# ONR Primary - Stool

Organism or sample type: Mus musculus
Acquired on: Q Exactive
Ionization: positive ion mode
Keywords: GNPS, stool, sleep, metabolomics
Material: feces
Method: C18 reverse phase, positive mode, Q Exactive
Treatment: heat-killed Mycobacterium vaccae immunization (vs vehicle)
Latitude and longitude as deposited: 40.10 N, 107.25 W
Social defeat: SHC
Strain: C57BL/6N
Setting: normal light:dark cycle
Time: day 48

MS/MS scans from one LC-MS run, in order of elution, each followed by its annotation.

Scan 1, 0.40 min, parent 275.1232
70.065 63 C4H8N+
84.081 13 C5H10N+
98.060 3
112.076 100 C6H10NO+
115.086 4 C5H11N2O+
130.086 5 C6H12NO2+
140.071 4
174.992 3
175.107 3
193.000 3
197.091 19 C9H13N2O3+
215.102 3
230.139 3
257.113 9 C11H17N2O5+
Assignment: C11H19N2O6+; most likely C11H18N2O6 as [M+H]+. No structure assigned. (p = 0.97).
Candidates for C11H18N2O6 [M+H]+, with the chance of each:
CC(=O)NCCCC(NC(=O)CCC(=O)O)C(=O)O (in silico), p=0.19
CC(=O)NC(CCCNC(=O)CCC(=O)O)C(=O)O (in silico), p=0.05
other, p=0.76

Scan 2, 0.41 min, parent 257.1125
70.065 100 C4H8N+
84.081 12 C5H10N+
86.096 4
98.060 3
104.107 25 C5H14NO+
112.076 74 C6H10NO+
115.086 4
125.071 5 C6H9N2O+
152.070 5 C8H10NO2+
156.076 3
197.091 28 C9H13N2O3+
222.076 3
239.140 4
257.114 24 C11H17N2O5+ (precursor)
Assignment: Composition C11H17N2O5+; not identified further. (p = 0.98)

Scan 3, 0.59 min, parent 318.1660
78.103 2
84.044 4
86.096 100 C5H12N+
189.124 16 C8H17N2O3+
211.086 5
243.135 4
301.119 11
Assignment: C13H24N3O6+; most likely C13H23N3O6 as [M+H]+. No structure assigned. (p = 0.97).
Candidates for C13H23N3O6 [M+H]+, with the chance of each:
gamma-Glu-Leu-Gly, CC(C)CC(NC(=O)CCC(N)C(=O)O)C(=O)NCC(=O)O, p=0.15
CCC(C)C(NC(=O)CCC(N)C(=O)O)C(=O)NCC(=O)O (in silico), p=0.10
other, p=0.75

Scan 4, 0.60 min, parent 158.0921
56.050 10 C3H6N+
57.045 16 C2H5N2+
84.044 65 C4H6NO+
86.096 4 C5H12N+
87.044 100 C4H7O2+
97.008 12
98.060 4
102.055 52 C4H8NO2+
106.992 5
111.055 4
112.076 29
125.002 10
129.066 6 C5H9N2O2+
158.094 34 C6H12N3O2+ (precursor)
Assignment: Composition C6H12N3O2+; not identified further. (p = 0.97)

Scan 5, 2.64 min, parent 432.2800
89.060 100 C4H9O2+
98.861 10
133.086 48 C6H13O3+
149.060 12 C9H9O2+
408.089 13
Assignment: Composition C18H42NO10+; not identified further. (p = 0.95)

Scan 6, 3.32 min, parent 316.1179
123.044 9 C7H7O2+
134.060 5 C8H8NO+
138.055 42 C7H8NO2+
149.060 5 C9H9O2+
152.070 12 C8H10NO2+
162.055 5 C9H8NO2+
169.100 3
180.066 6 C9H10NO3+
194.081 4
205.991 9
274.107 100 C15H16NO4+
275.111 3
298.154 4
316.118 11 C17H18NO5+ (precursor)
Assignment: C17H18NO5+; most likely C17H17NO5 as [M+H]+. No structure assigned. (p = 0.94)

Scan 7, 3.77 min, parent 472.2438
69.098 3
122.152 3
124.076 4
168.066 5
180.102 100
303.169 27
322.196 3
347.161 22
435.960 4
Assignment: Unassigned.

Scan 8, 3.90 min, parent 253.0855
88.048 4
135.850 4
204.088 5
211.075 100 C14H11O2+
253.086 66 C16H13O3+ (precursor)
Assignment: Composition C16H13O3+; not identified further. (p = 0.93).
Candidates, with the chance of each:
(9-oxo-10H-anthracen-2-yl) acetate, CC(=O)Oc1ccc2c(c1)C(=O)c1ccccc1C2 as [M+H]+, p=0.11
1-(7-acetyldibenzofuran-3-yl)ethanone, CC(=O)c1ccc2c(c1)oc1cc(C(C)=O)ccc12 as [M+H]+, p=0.04
(4-acetyloxy-3-phenylphenyl) acetate, CC(=O)Oc1ccc(OC(C)=O)c(-c2ccccc2)c1 as [M+H-H2O]+, p=0.04
(3-phenyl-1-benzofuran-5-yl) acetate, CC(=O)Oc1ccc2occ(-c3ccccc3)c2c1 as [M+H]+, p=0.04
other, p=0.77

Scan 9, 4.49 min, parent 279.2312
55.055 9 C4H7+
67.055 59 C5H7+
69.070 12 C5H9+
79.054 7 C6H7+
81.070 100 C6H9+
93.070 11 C7H9+
95.086 80 C7H11+
109.101 34 C8H13+
121.101 8
123.117 14 C9H15+
135.117 14
173.133 10
206.115 9
215.120 14
Assignment: Lipid FA 18:3 (C18H30O2, [M+H]+), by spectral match.

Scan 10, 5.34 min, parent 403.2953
67.055 23 C5H7+
69.070 8 C5H9+
81.070 29 C6H9+
114.091 57 C6H12NO+
123.117 11 C9H15+
131.117 25 C6H15N2O+
147.081 28 C10H11O+
163.075 14 C10H11O2+
175.076 35 C11H11O2+
245.191 10 C17H25O+
255.174 8 C18H23O+
273.185 16 C18H25O2+
344.258 26 C22H34NO2+
403.297 100 C24H39N2O3+ (precursor)
Assignment: Tentative composition C24H39N2O3+. (p = 0.60)

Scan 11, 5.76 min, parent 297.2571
67.055 4 C5H7+
81.070 4 C6H9+
91.911 5
93.070 5 C7H9+
95.085 13 C7H11+
109.101 6 C8H13+
135.117 5 C10H15+
145.102 5 C11H13+
169.101 4 C13H13+
187.148 5 C14H19+
227.178 6
241.195 12 C18H25+
283.155 3
297.257 100 C22H33+ (precursor)
Assignment: Composition C22H33+; not identified further. (p = 0.91).
Candidates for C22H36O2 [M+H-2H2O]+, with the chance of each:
Ganaxolone, CC(=O)C1CCC2C3CCC4CC(C)(O)CCC4(C)C3CCC12C, p=0.17
other, p=0.83

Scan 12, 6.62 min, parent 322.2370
98.925 4
108.080 7 C7H10N+
110.096 29 C7H12N+
126.091 17 C7H12NO+
138.091 84 C8H12NO+
182.081 100 C9H12NO3+
278.248 87 C18H32NO+
283.112 4
304.226 9 C19H30NO2+
322.238 17 C19H32NO3+ (precursor)
Assignment: Composition C19H32NO3+; not identified further. (p = 0.98)
